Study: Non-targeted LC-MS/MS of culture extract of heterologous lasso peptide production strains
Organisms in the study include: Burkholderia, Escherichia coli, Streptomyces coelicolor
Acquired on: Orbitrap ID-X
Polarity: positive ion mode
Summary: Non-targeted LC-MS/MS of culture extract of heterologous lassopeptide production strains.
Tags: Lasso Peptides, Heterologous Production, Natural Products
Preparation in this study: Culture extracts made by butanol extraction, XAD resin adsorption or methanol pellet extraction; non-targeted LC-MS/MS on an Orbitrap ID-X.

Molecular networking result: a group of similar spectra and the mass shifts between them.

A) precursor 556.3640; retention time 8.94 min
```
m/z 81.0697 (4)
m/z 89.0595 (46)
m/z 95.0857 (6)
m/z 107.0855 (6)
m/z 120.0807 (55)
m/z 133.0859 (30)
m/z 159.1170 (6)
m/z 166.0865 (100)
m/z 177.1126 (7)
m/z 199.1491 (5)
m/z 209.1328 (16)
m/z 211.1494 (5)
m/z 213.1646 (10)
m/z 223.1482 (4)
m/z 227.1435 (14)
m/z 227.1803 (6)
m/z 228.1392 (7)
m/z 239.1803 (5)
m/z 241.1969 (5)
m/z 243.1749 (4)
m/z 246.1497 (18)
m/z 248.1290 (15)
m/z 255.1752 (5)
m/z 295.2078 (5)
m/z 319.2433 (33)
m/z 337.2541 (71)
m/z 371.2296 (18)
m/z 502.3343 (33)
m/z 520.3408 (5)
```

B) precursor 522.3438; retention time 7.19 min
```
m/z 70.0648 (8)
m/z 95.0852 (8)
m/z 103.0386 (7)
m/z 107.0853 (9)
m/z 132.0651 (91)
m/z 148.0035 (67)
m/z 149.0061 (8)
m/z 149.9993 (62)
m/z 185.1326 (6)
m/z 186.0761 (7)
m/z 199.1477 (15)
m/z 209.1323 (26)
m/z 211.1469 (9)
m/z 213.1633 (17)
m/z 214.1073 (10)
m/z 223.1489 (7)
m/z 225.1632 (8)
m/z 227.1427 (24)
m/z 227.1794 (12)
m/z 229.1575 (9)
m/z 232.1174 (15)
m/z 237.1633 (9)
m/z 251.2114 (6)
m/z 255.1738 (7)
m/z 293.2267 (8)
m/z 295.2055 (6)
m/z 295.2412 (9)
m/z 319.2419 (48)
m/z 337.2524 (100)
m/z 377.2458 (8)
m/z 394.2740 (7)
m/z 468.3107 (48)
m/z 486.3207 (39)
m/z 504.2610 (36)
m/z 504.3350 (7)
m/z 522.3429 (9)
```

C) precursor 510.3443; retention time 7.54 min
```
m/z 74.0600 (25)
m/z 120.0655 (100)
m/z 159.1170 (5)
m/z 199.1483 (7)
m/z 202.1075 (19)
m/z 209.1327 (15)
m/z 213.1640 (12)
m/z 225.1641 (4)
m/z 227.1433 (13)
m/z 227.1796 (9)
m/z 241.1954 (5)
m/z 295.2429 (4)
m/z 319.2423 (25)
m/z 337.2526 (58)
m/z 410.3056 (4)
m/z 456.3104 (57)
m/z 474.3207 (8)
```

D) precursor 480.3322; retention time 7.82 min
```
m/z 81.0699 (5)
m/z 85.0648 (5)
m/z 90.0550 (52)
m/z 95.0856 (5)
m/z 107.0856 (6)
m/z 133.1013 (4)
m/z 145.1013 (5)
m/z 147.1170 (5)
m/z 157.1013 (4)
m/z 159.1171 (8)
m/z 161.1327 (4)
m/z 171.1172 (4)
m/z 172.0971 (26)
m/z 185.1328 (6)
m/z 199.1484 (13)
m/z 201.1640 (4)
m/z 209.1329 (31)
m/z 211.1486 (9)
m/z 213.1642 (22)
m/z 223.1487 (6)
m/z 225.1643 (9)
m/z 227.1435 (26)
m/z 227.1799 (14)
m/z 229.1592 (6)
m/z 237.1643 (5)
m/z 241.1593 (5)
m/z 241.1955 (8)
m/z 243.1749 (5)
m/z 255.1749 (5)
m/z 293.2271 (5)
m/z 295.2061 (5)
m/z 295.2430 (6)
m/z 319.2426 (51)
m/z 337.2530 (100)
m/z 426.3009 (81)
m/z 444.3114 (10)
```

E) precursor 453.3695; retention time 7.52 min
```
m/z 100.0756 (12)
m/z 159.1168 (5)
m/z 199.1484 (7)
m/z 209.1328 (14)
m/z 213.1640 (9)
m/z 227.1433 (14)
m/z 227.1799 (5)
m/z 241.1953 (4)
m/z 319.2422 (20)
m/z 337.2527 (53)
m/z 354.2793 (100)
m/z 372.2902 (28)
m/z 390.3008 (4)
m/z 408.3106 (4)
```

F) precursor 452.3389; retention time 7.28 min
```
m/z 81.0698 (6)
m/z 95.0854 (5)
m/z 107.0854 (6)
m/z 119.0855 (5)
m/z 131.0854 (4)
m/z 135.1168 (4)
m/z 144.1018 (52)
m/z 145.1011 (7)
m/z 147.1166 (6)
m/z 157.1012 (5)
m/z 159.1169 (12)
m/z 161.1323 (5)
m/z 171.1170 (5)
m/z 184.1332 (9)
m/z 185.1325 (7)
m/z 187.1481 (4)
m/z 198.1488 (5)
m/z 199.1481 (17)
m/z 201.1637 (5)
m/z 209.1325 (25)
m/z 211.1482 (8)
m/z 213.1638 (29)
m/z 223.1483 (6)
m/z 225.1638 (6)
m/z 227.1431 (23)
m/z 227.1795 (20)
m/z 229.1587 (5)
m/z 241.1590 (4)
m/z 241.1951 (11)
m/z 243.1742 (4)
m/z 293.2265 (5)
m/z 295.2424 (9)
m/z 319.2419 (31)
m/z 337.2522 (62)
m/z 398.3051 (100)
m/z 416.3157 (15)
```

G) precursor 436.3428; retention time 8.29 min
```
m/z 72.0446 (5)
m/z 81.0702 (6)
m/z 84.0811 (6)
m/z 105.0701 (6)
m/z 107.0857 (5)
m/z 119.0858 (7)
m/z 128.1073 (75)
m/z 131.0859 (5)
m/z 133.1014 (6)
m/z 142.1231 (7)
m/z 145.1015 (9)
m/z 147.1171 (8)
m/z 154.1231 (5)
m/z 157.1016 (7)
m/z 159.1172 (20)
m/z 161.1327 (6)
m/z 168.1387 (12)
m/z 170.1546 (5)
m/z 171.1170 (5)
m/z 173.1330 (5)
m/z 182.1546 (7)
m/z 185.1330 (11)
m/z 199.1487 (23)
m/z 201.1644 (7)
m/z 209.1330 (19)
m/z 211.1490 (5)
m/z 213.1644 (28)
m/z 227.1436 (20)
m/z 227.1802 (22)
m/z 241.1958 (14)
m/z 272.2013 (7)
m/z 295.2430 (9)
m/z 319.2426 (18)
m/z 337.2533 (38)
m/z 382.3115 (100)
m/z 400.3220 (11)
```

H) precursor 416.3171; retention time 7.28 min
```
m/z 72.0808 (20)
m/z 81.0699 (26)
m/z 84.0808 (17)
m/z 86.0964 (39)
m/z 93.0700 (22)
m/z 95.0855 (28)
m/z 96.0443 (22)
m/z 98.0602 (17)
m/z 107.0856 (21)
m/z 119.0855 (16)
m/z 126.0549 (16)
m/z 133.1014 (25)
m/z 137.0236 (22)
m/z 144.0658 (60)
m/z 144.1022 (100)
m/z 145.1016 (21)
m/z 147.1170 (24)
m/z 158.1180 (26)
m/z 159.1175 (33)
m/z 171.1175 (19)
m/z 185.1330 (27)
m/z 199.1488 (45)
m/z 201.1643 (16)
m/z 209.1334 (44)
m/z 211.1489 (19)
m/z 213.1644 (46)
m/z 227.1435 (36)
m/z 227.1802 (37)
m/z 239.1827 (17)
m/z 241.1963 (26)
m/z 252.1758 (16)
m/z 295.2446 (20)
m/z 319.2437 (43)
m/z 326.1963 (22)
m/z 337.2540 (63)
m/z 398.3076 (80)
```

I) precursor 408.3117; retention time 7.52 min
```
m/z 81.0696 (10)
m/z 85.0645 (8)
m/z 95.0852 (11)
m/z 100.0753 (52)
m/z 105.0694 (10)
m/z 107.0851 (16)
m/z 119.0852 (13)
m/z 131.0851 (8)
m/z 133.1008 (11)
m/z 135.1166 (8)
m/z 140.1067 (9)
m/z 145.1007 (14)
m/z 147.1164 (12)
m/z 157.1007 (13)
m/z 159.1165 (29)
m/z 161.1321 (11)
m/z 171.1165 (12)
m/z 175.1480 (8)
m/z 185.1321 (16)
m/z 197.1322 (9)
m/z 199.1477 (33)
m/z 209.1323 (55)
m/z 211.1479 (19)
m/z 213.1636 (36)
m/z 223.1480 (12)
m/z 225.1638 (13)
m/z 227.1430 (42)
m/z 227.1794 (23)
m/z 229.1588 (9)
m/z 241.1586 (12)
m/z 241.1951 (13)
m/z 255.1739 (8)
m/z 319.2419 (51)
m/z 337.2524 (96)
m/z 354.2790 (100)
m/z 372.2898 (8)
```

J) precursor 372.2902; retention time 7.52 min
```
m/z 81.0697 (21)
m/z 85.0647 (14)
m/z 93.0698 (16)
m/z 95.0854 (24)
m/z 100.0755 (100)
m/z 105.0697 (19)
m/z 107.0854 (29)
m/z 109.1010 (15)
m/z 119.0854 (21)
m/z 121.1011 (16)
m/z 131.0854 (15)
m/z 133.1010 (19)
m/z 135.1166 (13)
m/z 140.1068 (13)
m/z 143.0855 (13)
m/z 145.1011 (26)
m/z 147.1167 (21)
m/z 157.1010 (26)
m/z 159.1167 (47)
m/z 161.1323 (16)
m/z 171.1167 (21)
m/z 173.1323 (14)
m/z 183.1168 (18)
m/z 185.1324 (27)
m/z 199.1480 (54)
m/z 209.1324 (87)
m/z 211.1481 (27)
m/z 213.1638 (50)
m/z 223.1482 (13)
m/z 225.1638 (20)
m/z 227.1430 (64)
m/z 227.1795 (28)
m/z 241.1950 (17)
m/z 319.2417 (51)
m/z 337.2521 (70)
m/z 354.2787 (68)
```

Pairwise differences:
C = D +CH2O (30.0121)
D = F +CO (27.9933)
B = D +C2H2O (42.0116)
A = D +C6H4 (76.0318)
F = I +C2H4O (44.0272)
F = G +O (15.9961)
F = H +H4O2 (36.0218)
I = J +H4O2 (36.0216)
E = I +C2H7N (45.0577)

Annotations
D: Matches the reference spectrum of Ala-CA. Formula C27H45NO6, ion [M+H]+, structure CC(NC(=O)CCC(C)C1CCC2C3C(O)CC4CC(O)CCC4(C)C3CC(O)C12C)C(=O)O. No standard was run, so an isomer is possible.
C: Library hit: Thr-CA; C28H47NO7; [M+H]+; CC(O)C(NC(=O)CCC(C)C1CCC2C3C(O)CC4CC(O)CCC4(C)C3CC(O)C12C)C(=O)O.
F: Likely formula C26H45NO5 ([M+H]+, ion C26H46NO5+). Likely class: Steroids and steroid derivatives.
B: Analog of Ala-CA (CC(NC(=O)CCC(C)C1CCC2C3C(O)CC4CC(O)CCC4(C)C3CC(O)C12C)C(=O)O); mass difference +42.0106, +C2H2O. Formula C29H47NO7, [M+H]+. Treat the relationship as a lead only.
A: Formula C33H49NO6, ion [M+H]+. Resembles Phe-CA (CC(CCC(=O)NC(Cc1ccccc1)C(=O)O)C1CCC2C3C(O)CC4CC(O)CCC4(C)C3CC(O)C12C) but not peak for peak; possibly an isomer.
I: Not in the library, but it fragments like glycocholic acid (CC(CCC(=O)NCC(=O)O)C1CCC2C3C(O)CC4CC(O)CCC4(C)C3CC(O)C12C) offset by -58.0055 = -C2H2O2. Likely C24H41NO4, observed as [M+H]+. Treat the relationship as a lead only.
G: Likely formula C26H45NO4 ([M+H]+, ion C26H46NO4+). Likely class: Steroids and steroid derivatives.
H: Composition C26H42NO3+; not identified further. Likely class: Steroids and steroid derivatives.
J: Composition C24H38NO2+; not identified further. Likely class: Steroids and steroid derivatives.
E: Level 3: related to the [M+NH4]+ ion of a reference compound, CCC(C)CNC(=O)CCC(C)C1CCC2C3C(O)CC4CC(O)CCC4(C)C3CC(O)C12C, with -C3H6 (-42.0470 Da). So [M+NH4]+ of C26H45NO4. The formula is firmer than the structure.
